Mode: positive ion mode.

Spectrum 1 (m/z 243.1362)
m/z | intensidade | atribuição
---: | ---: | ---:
101.0689 | 6 | C4H9N2O+
129.0658 | 19 | C5H9N2O2+
152.0693 | 6 | C8H10NO2+ (loss of C3H9NO2)
152.1036 | 6 | 
169.1369 | 9 | 
197.1274 | 100 | C10H17N2O2+ (loss of CH2O2)
198.1301 | 23 | 
225.1237 | 73 | C11H17N2O3+ (loss of H2O)
226.1220 | 8 | 
234.1186 | 6 | 
Annotation: Composition C11H19N2O4+; not identified further. Estimated probability 0.92. Eluted at 2.5 min.

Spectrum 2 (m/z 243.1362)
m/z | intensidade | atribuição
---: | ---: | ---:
132.1007 | 68 | C6H14NO2+
160.1120 | 11 | 
187.1223 | 10 | 
197.1282 | 100 | C10H17N2O2+ (loss of CH2O2)
198.1278 | 12 | 
215.1159 | 16 | 
220.0993 | 10 | 
225.1220 | 16 | C11H17N2O3+ (loss of H2O)
229.1019 | 14 | 
243.1347 | 58 | C11H19N2O4+ (precursor)
Annotation: Likely formula C11H18N2O4 ([M+H]+, ion C11H19N2O4+). Likely class: Carboxylic acids and derivatives. Estimated probability 0.92. Eluted at 3.0 min.
Ranked candidates for C11H18N2O4 [M+H]+: Pyroglutamylleucine, CC(C)CC(NC(=O)C1CCC(=O)N1)C(=O)O 37% | PyroglutamylIsoleucine, CCC(C)C(NC(=O)C1CCC(=O)N1)C(=O)O 14% | 2-[(5-oxopyrrolidine-2-carbonyl)amino]hexanoic acid, CCCCC(NC(=O)C1CCC(=O)N1)C(=O)O 4% | none of these 45%

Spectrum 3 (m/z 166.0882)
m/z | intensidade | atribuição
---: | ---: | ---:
91.0573 | 8 | 
103.0541 | 37 | C8H7+ (loss of CH5NO2)
119.0730 | 10 | 
120.0800 | 100 | C8H10N+ (loss of CH2O2)
121.0819 | 9 | 
128.0456 | 10 | 
133.0257 | 8 | 
142.0339 | 31 | 
149.0575 | 11 | C9H9O2+ (loss of NH3)
163.0872 | 16 | 
Annotation: Likely formula C9H11NO2 ([M+H]+, ion C9H12NO2+). Estimated probability 0.94. Eluted at 3.0 min.

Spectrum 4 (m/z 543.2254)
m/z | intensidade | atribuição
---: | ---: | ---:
86.0597 | 3 | 
215.0851 | 2 | 
238.0633 | 3 | 
280.0976 | 5 | C17H14NO3+
283.1056 | 100 | 
284.1071 | 28 | 
285.1181 | 11 | 
320.1165 | 3 | 
325.1352 | 3 | 
410.1557 | 3 | 
Annotation: Composition C28H32N4NaO6+; not identified further. Estimated probability 0.98. Eluted at 3.1 min.

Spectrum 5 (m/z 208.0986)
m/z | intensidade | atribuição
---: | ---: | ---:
103.0525 | 10 | C8H7+
104.0558 | 7 | 
107.0512 | 8 | 
120.0802 | 100 | C8H10N+ (loss of C3H4O3)
121.0848 | 18 | 
150.0513 | 15 | 
166.0841 | 23 | C9H12NO2+ (loss of C2H2O)
175.1132 | 7 | 
195.0671 | 7 | 
195.1005 | 9 | 
Annotation: Likely formula C11H13NO3 ([M+H]+, ion C11H14NO3+). Likely class: Carboxylic acids and derivatives. Estimated probability 0.94. Eluted at 3.5 min.
Ranked candidates for C11H13NO3 [M+H]+: N-acetylphenylalanine, CC(=O)NC(Cc1ccccc1)C(=O)O 25% | none of these 75%

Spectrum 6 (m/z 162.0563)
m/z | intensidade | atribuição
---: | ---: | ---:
91.0542 | 17 | C7H7+ (loss of C2HNO2)
97.9896 | 9 | 
105.0676 | 16 | 
116.0483 | 23 | C8H6N+ (loss of CH2O2)
117.0572 | 19 | 
118.0663 | 39 | C8H8N+ (loss of CO2)
126.0479 | 10 | 
144.0444 | 100 | C9H6NO+ (loss of H2O)
146.0824 | 16 | 
162.0536 | 52 | C9H8NO2+ (precursor)
Annotation: Likely formula C9H7NO2 ([M+H]+, ion C9H8NO2+). Estimated probability 0.98. Eluted at 3.9 min.
Ranked candidates for C9H7NO2 [M+H]+: 1H-cyclopenta[b]pyridine-7-carboxylic acid, O=C(O)c1ccc2ccc[nH]c1-2 10% | 1H-cyclopenta[b]pyridine-4-carboxylic acid, O=C(O)c1cc[nH]c2cccc1-2 4% | none of these 86%

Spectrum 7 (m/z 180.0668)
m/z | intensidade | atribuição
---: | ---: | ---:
104.0498 | 11 | C7H6N+ (loss of C2H4O3)
123.0628 | 9 | 
134.0632 | 13 | 
134.0885 | 10 | 
135.0582 | 11 | 
148.0579 | 12 | 
150.0563 | 10 | C8H8NO2+ (loss of CH2O)
162.0550 | 100 | C9H8NO2+ (loss of H2O)
163.0623 | 21 | 
180.0653 | 16 | C9H10NO3+ (precursor)
Annotation: Likely formula C9H9NO3 ([M+H]+, ion C9H10NO3+). Estimated probability 0.98. Eluted at 4.7 min.
Ranked candidates for C9H9NO3 [M+H]+: Adrenochrome, CN1CC(O)C2=CC(=O)C(=O)C=C21 24% | 3-(3-amino-4-hydroxyphenyl)prop-2-enoic acid, Nc1cc(C=CC(=O)O)ccc1O 3% | none of these 73%

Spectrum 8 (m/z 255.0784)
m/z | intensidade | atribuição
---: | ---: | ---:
154.0664 | 38 | C11H8N+
181.0759 | 71 | C12H9N2+ (loss of C2H2O3)
182.0587 | 13 | C12H8NO+ (loss of C2H3NO2)
182.0806 | 24 | 
209.0706 | 79 | C13H9N2O+ (loss of CH2O2)
210.0733 | 16 | 
227.0816 | 72 | C13H11N2O2+ (loss of CO)
237.0642 | 89 | C14H9N2O2+ (loss of H2O)
238.0674 | 17 | 
255.0760 | 100 | C14H11N2O3+ (precursor)
Annotation: Likely formula C14H10N2O3 ([M+H]+, ion C14H11N2O3+). Estimated probability 0.93. Eluted at 6.0 min.
Ranked candidates for C14H10N2O3 [M+H]+: 9H-Pyrido(3,4-b)indole-3-carboxylic acid, 1-acetyl-, CC(=O)c1nc(C(=O)O)cc2c1[nH]c1ccccc12 9% | O=C(O)c1cc2c([nH]c3ccccc32)c(C=CO)n1 (in silico) 8% | none of these 83%

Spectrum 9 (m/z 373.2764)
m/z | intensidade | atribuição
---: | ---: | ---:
157.1028 | 10 | 
199.1451 | 10 | 
206.9677 | 11 | 
209.1321 | 10 | 
213.1620 | 12 | C16H21+
254.1998 | 11 | 
337.2448 | 11 | 
355.2626 | 100 | C24H35O2+ (loss of H2O)
356.2719 | 28 | 
373.2719 | 32 | C24H37O3+ (precursor)
Annotation: Composition C24H37O3+; not identified further. Likely class: Steroids and steroid derivatives. Estimated probability 0.98. Eluted at 7.1 min.

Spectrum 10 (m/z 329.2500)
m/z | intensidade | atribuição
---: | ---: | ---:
119.0862 | 21 | C9H11+
121.0989 | 17 | 
143.0855 | 18 | C11H11+
145.1000 | 23 | C11H13+
173.1339 | 31 | C13H17+
259.1678 | 13 | C17H23O2+ (loss of C5H10)
267.2166 | 13 | 
293.2232 | 13 | C22H29+ (loss of 2 H2O)
311.2337 | 21 | C22H31O+ (loss of H2O)
329.2472 | 100 | C22H33O2+ (precursor)
Annotation: Composition C22H33O2+; not identified further. Estimated probability 0.98. Eluted at 11.6 min.

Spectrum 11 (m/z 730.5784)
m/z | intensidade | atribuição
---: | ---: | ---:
140.1498 | 11 | 
158.9637 | 12 | 
173.0272 | 11 | 
184.0733 | 100 | 
306.2799 | 11 | C20H36NO+
308.2973 | 15 | C20H38NO+
475.2813 | 10 | C24H44O7P+
589.5524 | 40 | C39H73O3+
590.5554 | 18 | 
728.6286 | 12 | 
Annotation: Tentative composition C41H81NO7P+. Likely class: Glycerophospholipids. Estimated probability 0.87. Eluted at 12.4 min.

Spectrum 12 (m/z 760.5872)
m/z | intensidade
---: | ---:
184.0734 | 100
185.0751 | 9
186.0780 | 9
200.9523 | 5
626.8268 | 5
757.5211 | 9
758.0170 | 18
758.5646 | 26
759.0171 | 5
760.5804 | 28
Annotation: Lipid PC 34:1 (C42H82NO8P, [M+H]+); chains and positions are not fixed. Estimated probability 0.96. Eluted at 13.3 min.

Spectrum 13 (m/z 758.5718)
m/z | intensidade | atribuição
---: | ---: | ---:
132.9848 | 4 | 
146.9843 | 8 | C4H4O4P+
184.0736 | 100 | 
185.0755 | 9 | 
204.0635 | 4 | 
549.3229 | 4 | 
689.5356 | 4 | 
756.5276 | 11 | 
756.9174 | 4 | 
758.5612 | 34 | C42H81NO8P+ (precursor)
Annotation: Lipid PC 34:2 (C42H80NO8P, [M+H]+); chains and positions are not fixed. Estimated probability 0.97. Eluted at 13.4 min.

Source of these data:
Species: Streptococcus sp. C150
Acquired on: maXis
Sample metadata: material: biofilm extract
Dataset: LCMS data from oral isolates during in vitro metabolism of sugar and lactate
